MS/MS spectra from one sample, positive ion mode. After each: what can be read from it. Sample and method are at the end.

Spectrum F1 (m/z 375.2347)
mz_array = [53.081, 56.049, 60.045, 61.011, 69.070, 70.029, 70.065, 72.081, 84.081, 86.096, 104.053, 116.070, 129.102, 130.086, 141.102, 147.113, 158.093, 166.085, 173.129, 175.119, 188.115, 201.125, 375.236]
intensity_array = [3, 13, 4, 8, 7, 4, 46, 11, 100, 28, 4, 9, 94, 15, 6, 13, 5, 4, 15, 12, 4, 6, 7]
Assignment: Ion C15H31N6O5+, likely [M+H]+ of C15H30N6O5; structure open. Confidence 0.96. Observed at 11.4 min. Energy setting: 50.

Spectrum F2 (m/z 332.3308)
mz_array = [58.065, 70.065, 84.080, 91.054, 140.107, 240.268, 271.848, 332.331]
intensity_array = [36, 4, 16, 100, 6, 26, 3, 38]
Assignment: The ion is C23H42N+. Class: Benzene and substituted derivatives. Confidence 1.00. Observed at 11.4 min. Energy setting: 50.

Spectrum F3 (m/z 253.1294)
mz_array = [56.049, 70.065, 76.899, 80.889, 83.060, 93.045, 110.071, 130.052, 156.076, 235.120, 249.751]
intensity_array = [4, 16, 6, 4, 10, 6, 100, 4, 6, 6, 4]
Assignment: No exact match. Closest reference: Histidinyl-Isoleucine, CCC(C)C(NC(=O)C(N)Cc1c[nH]cn1)C(=O)O ([M+H]+ 269.1608), shifted by -16.0313 (-CH4). Formula C11H16N4O3, [M+H]+. The link is tentative. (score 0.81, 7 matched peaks). Observed at 11.4 min. Energy setting: 50.

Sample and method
Organism: Escherichia coli
Mass spectrometer: Thermo Orbitrap Exploris 240
Dose: 4x MIC
Strain: clinical isolate
Material: culture supernatant
Time: 4 h
Study: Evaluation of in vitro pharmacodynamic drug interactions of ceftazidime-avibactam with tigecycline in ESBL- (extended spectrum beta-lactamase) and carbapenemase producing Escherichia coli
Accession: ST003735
